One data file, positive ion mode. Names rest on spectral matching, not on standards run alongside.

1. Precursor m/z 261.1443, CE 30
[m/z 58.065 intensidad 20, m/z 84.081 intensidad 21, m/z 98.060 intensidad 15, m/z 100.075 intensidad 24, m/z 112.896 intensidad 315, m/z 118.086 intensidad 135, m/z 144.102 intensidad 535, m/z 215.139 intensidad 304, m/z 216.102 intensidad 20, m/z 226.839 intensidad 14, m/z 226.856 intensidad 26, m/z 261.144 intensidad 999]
Ion C11H21N2O5+, likely [M+H]+ of C11H20N2O5; structure open. Likely class: Carboxylic acids and derivatives. Confidence 0.91.

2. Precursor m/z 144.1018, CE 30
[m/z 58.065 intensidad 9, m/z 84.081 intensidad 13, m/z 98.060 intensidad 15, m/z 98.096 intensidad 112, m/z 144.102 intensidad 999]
Peaks explained: 98.096 C6H12N+, 98.060 C5H8NO+, 84.081 C5H10N+. Ion formula C7H14NO2+; adduct and structure open. Confidence 1.00.

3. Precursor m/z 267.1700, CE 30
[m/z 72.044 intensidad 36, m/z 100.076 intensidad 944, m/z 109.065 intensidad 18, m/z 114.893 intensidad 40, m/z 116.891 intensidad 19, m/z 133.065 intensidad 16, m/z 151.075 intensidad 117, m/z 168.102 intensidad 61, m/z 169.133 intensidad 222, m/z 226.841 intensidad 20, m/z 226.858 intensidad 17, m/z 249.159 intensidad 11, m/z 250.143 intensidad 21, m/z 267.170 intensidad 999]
Peaks explained: 169.133 C9H17N2O+, 168.102 C9H14NO2+, 151.075 C9H11O2+, 100.076 C5H10NO+. Ion C14H23N2O3+, likely [M+H]+ of C14H22N2O3; structure open. Confidence 0.80.

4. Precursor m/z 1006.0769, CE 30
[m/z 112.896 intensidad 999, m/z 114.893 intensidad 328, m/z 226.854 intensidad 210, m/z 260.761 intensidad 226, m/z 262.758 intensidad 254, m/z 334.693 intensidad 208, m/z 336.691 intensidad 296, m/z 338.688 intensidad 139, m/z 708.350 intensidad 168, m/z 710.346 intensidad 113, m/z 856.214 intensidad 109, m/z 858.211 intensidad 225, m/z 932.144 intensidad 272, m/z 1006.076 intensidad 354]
Unassigned.

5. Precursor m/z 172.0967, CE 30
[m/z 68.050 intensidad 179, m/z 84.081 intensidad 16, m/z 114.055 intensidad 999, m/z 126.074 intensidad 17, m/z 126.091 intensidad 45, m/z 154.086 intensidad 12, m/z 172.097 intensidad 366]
Ion formula C8H14NO3+; adduct and structure open. Likely class: Carboxylic acids and derivatives. Confidence 1.00.

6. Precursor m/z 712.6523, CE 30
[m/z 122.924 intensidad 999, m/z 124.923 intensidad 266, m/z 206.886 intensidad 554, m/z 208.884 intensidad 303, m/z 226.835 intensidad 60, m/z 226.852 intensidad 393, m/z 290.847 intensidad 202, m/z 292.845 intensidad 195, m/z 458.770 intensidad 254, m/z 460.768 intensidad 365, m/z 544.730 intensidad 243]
No annotation.

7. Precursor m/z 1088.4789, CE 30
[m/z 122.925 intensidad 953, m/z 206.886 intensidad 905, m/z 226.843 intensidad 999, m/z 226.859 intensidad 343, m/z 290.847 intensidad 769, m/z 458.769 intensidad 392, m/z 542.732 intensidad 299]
No annotation.

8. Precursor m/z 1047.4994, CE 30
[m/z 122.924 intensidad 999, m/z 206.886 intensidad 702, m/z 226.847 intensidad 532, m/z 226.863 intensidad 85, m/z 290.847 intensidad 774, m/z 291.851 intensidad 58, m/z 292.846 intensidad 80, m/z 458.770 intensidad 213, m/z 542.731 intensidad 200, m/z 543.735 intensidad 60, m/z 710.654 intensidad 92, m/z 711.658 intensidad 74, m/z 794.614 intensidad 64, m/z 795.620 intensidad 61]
Unknown.

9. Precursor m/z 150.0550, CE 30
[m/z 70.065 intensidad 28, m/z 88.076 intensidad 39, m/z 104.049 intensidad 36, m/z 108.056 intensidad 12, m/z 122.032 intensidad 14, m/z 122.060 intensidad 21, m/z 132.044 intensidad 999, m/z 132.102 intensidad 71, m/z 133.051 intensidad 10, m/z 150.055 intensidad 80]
Ion formula C8H8NO2+; adduct and structure open. Confidence 1.00.

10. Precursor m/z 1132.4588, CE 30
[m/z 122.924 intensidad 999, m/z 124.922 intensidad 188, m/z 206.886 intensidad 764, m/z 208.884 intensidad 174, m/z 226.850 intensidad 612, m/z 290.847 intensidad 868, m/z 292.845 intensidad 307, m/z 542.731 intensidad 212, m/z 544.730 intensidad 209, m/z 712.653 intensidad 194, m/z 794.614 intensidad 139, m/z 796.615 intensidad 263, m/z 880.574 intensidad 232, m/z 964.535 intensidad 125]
No confident match or formula.

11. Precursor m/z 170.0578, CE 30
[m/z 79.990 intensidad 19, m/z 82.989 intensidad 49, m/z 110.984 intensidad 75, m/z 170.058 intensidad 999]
Ion C6H13KNO2+, likely [M+K]+ of C6H13NO2; structure open. This ion alone may not settle the call. Confidence 0.91.

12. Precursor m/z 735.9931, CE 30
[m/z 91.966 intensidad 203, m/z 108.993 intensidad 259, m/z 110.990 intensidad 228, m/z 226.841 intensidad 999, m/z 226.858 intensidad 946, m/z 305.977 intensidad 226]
No annotation.

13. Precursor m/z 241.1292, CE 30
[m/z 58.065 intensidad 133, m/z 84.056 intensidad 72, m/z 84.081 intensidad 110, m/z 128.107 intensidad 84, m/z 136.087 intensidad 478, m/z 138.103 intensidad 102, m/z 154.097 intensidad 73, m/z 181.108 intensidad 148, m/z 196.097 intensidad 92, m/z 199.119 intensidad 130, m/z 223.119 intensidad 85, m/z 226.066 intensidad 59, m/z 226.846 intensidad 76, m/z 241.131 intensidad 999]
Formula C10H16N4O3 ([M+H]+), rings plus double bonds: 5. No structure assigned.

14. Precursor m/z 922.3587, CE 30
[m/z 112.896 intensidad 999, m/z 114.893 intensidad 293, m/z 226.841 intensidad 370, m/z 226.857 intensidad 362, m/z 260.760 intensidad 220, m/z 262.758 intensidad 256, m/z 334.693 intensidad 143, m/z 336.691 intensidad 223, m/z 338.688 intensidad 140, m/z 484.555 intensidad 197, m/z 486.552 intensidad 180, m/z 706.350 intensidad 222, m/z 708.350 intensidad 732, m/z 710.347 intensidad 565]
Unknown.

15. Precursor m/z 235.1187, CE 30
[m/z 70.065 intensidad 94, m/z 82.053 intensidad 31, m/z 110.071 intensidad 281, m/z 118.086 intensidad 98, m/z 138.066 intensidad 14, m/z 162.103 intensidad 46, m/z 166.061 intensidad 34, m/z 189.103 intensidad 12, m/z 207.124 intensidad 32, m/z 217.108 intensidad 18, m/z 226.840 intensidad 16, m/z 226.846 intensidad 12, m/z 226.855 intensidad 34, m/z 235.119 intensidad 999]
The precursor loses H2O (water) to 217.108, CO (carbon monoxide) to 207.124. Characteristic ions: 110.071 histidine immonium, 70.065 pyrrolinium (proline/pyrrolidine immonium). Putatively Cyclo(his-pro) (C11H14N4O2, [M+H]+): O=C1NC(Cc2cnc[nH]2)C(=O)N2CCCC12 No standard was run, so an isomer is possible. (Organic acids and derivatives > Carboxylic acids and derivatives). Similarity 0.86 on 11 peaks.

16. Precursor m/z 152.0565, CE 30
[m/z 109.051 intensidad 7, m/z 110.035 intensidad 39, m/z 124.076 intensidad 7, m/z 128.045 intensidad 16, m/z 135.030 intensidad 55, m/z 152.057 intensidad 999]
Ion formula C5H6N5O+; adduct and structure open. Confidence 1.00.

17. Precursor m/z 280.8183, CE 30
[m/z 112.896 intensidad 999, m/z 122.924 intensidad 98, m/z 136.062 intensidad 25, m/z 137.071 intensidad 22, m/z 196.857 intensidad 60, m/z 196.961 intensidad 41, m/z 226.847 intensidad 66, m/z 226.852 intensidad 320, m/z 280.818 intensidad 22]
Not annotated.

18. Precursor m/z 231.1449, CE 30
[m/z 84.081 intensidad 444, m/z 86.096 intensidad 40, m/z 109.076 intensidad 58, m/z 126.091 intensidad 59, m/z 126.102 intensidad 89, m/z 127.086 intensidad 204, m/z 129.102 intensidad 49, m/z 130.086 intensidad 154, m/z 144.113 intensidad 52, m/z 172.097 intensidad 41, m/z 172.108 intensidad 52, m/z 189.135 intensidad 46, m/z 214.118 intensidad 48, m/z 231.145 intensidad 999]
Ion formula C9H19N4O3+; adduct and structure open. Likely class: Carboxylic acids and derivatives. Confidence 1.00.

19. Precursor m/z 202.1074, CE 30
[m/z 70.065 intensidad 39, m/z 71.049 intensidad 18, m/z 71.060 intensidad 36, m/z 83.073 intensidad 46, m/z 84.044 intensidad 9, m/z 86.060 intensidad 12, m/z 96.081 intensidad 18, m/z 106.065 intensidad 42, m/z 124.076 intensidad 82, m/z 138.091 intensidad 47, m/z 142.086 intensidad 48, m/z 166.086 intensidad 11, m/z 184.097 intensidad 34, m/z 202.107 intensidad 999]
Ion formula C9H16NO4+; adduct and structure open. Confidence 0.99.

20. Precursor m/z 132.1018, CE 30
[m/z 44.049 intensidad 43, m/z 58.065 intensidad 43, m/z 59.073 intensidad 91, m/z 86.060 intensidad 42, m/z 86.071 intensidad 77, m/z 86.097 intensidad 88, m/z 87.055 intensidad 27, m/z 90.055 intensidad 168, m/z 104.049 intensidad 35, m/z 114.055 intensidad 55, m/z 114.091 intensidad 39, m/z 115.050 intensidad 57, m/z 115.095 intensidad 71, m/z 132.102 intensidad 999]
Fragments: 90.055 C3H8NO2+, 86.097 C5H12N+. Ion C6H14NO2+, likely [M+H]+ of C6H13NO2; structure open. Confidence 0.98.
